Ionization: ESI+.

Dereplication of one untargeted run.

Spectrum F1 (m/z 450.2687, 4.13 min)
81.070 2
83.086 3
97.101 4 C7H13+
123.079 2
125.094 13
126.097 2
133.084 3
137.096 3
143.108 3
145.111 3
153.090 2
155.095 2
165.090 4
171.105 10 C12H13N+•
172.104 3
183.101 2
189.111 3
209.107 3
227.059 3
227.128 48 C12H19O4+
228.131 6
245.068 3
245.138 100 C12H21O5+
246.142 11
301.096 3
333.165 3
334.166 2
397.223 18 C21H33O7+ loss of 2 H2O + NH3
398.222 7
415.233 47 C21H35O8+ loss of H2O + NH3
416.236 9
433.251 3
442.261 3
447.245 3
448.236 6
448.267 3
Annotation: Ion formula probably C21H40NO9+.

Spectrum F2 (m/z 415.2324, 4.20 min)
83.050 1
83.085 4 C6H11+
97.100 7 C7H13+
99.078 1
107.086 2 C8H11+
125.096 13 C8H13O+
126.100 1
133.105 1
135.080 1 C9H11O+
143.106 2 C8H15O2+
145.102 1 C11H13+
153.088 1
155.106 1 C9H15O2+
167.108 1
171.101 13 C9H15O3+
172.109 1
183.100 1
189.114 9
193.088 1
209.119 1
213.128 1
227.128 16 C12H19O4+ loss of C9H16O4
228.130 2
231.134 1
245.143 1
257.143 1
267.156 1
379.246 2
381.188 1
381.236 1
395.247 1
397.221 6 C21H33O7+ loss of H2O
398.223 2
399.241 1
413.261 1
415.233 100 C21H35O8+ precursor
Annotation: Ion formula C21H35O8+; adduct and structure open. Possibly formed in the source.

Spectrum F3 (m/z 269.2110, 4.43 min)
85.064 7
95.088 15
97.100 9 C7H13+ loss of C9H16O3
107.083 11
109.102 19 C8H13+ loss of C8H16O3
111.076 10
111.115 7
119.085 11 C9H11+ loss of C7H18O3
121.101 8 C9H13+ loss of C7H16O3
123.115 12
125.101 6
136.073 7
136.122 8
144.088 7
145.102 8
150.099 9
151.007 6
161.136 12
163.109 7
185.119 9
187.150 7
188.072 6
195.101 7
209.161 6
215.176 10
216.183 6
224.103 6
229.075 6
233.186 12
235.177 7
238.054 7
251.200 100 C16H27O2+ loss of H2O
252.205 18
253.187 9
256.095 10
259.148 9
Annotation: Ion formula C16H29O3+; adduct and structure open.

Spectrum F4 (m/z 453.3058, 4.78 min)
85.067 3
89.057 5
95.084 3
99.044 4 C5H7O2+
107.085 4
123.123 3
125.096 7 C8H13O+
133.085 4
147.115 3
153.091 4
154.093 4
163.078 3
165.080 4
171.138 100 C10H19O2+
172.140 11
175.118 2
177.115 5
179.105 4
184.137 3
204.123 2
227.136 3
229.142 3
256.262 3
309.167 3
345.316 3
393.230 3
409.276 3
419.274 3
433.283 4
450.273 3
450.341 5
450.378 10
451.229 7
451.271 15
451.345 6
451.380 3
Annotation: Ion formula C22H45O9+; adduct and structure open. Another ion of the same compound would help confirm this.

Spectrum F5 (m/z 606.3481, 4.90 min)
95.084 12
125.096 18 C8H13O+
139.073 11
149.096 10 C10H13O+
151.113 11 C10H15O+
153.090 18 C9H13O2+
157.085 14
159.115 11
171.100 23
189.112 19 C9H17O4+
190.116 11
211.099 9
213.114 29 C14H15NO+•
227.129 100 C15H17NO+•
245.140 19 C15H19NO2+•
277.178 10
323.258 10 C20H35O3+
373.215 13
383.206 33 C20H31O7+
384.210 16
397.225 22
401.217 57 C20H33O8+
402.220 16
415.227 33
416.237 10
423.197 14
437.214 21
553.301 38 C29H45O10+ loss of 2 H2O + NH3
554.299 14
571.309 64 C29H47O11+ loss of H2O + NH3
572.314 24
589.328 14
590.310 11
603.344 45
603.386 45
604.365 25
Annotation: Ion formula C29H52NO12+; adduct and structure open. Class: Glycerolipids.

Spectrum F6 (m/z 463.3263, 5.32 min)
85.028 4 C4H5O2+
85.099 3
93.071 3
95.083 3
97.100 4
109.098 3
111.081 5 C7H11O+
111.117 4 C8H15+
115.076 4
125.098 6
125.132 3
135.117 3
139.111 8 C9H15O+
141.168 3
143.103 4
149.131 3
153.125 7
157.120 3
163.061 4
163.151 3
167.149 3
171.138 4
181.158 8 C12H21O+
185.154 7 C11H21O2+
199.170 5
213.185 5 C13H25O2+
223.204 4
241.218 3
247.242 13 C18H31+
248.246 7
265.216 3
265.252 50 C18H33O+ loss of C6H14O7
266.256 5
283.263 100 C18H35O2+ loss of C6H12O6
284.266 16
461.287 8
Annotation: Likely formula C24H46O8 ([M+H]+, ion C24H47O8+). Class: Fatty Acyls.

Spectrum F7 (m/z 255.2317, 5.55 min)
81.069 11 C6H9+ loss of C10H22O2
83.086 29 C6H11+ loss of C10H20O2
95.081 11
97.066 11
97.101 22 C7H13+ loss of C9H18O2
99.083 11
110.106 7
111.078 25
121.099 20
125.075 9
125.094 8
125.137 8
127.061 8
127.151 12
135.115 11
136.116 10
139.116 10
143.106 17 C8H15O2+ loss of C8H16
149.134 12
153.127 19 C10H17O+ loss of C6H14O
157.125 8
163.149 11
167.142 12 C11H19O+ loss of C5H12O
171.173 8
177.168 9
181.156 28
185.078 9
192.074 9
195.169 9
219.211 60 C16H27+ loss of 2 H2O
220.218 11
221.194 8
231.043 8
237.094 8
237.221 100 C16H29O+ loss of H2O
239.200 10 C15H27O2+ loss of CH4
Annotation: Ion formula C16H31O2+; adduct and structure open.

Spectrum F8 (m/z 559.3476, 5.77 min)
85.028 4 C4H5O2+
97.028 7 C5H5O2+
115.039 5 C5H7O3+
127.038 6 C6H7O3+
145.049 10 C6H9O4+
181.049 4
199.059 2
241.070 43 C11H13O6+
242.076 5
259.081 100 C11H15O7+
260.083 10
277.090 2
523.336 2
541.340 9
542.336 2
557.335 3
557.462 2
Annotation: Ion formula C29H51O10+; adduct and structure open.

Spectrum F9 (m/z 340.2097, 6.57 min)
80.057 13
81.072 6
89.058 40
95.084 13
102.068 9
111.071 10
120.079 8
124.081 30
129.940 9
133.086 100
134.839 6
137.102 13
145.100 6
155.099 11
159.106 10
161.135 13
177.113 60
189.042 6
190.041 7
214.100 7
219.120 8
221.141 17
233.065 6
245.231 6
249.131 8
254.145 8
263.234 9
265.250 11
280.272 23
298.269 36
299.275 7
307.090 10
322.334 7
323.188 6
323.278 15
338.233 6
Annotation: Not annotated.

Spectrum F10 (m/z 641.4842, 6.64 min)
89.059 42 C4H9O2+
131.070 3
133.086 47 C6H13O3+
175.095 2
177.113 29 C8H17O4+
178.114 3
221.138 9 C10H21O5+
265.165 6 C12H25O6+
309.190 5 C14H29O7+
327.200 3
340.220 2
371.230 3
415.256 5
416.257 3
459.280 100 C20H43O11+ loss of C13H26
460.284 25
461.285 4
641.478 5 C33H69O11+ precursor
Annotation: Likely formula C33H68O11 ([M+H]+, ion C33H69O11+). Class: Organooxygen compounds.
Ranked candidates for C33H68O11 [M+H]+: 24% CCCCCCCCCCCC(C)OCCOCCOCCOCCOCCOCCOCCOCCOCCOCCO | 4% C13-Alcohol-10-ethoxylate, CCCCCCCCCCCCCOCCOCCOCCOCCOCCOCCOCCOCCOCCOCCO | 72% other

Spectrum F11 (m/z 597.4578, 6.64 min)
87.044 2
89.060 28 C4H9O2+
133.085 34 C6H13O3+
134.089 3
177.112 19 C8H17O4+
221.138 8 C10H21O5+
265.165 4
283.173 2
309.190 2
327.203 4
371.226 4
415.254 100 C18H39O10+ loss of C13H26
416.257 22
417.256 3
597.457 4 C31H65O10+ precursor
Annotation: Likely formula C31H64O10 ([M+H]+, ion C31H65O10+). Class: Organooxygen compounds.
Ranked candidates for C31H64O10 [M+H]+: 7% CCCCCCCCCCCC(C)OCCOCCOCCOCCOCCOCCOCCOCCOCCO (in silico) | 6% CCCCCCCCCCCCCOCCOCCOCCOCCOCCOCCOCCOCCOCCO | 4% CCCCCCCC(CCCCC)OCCOCCOCCOCCOCCOCCOCCOCCOCCO | 83% other

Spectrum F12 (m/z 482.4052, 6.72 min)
85.101 3
87.044 3
89.060 28
99.115 2
113.131 2
133.086 24
177.112 19
195.117 2
239.150 7
257.251 3
271.260 2
283.175 100 C12H27O7+ loss of C13H29N
284.179 14
297.188 2
465.382 17
466.382 8
479.305 3
479.397 4
479.807 4
480.400 3
482.405 19 C25H56NO7+ precursor
Annotation: Likely formula C25H52O7 ([M+NH4]+, ion C25H56NO7+). Class: Organooxygen compounds.
Ranked candidates for C25H52O7 [M+NH4]+: 22% CCCCCCCCCCCCCOCCOCCOCCOCCOCCOCCO | 10% CCCCCCCCCCCC(C)OCCOCCOCCOCCOCCOCCO (in silico) | 68% other
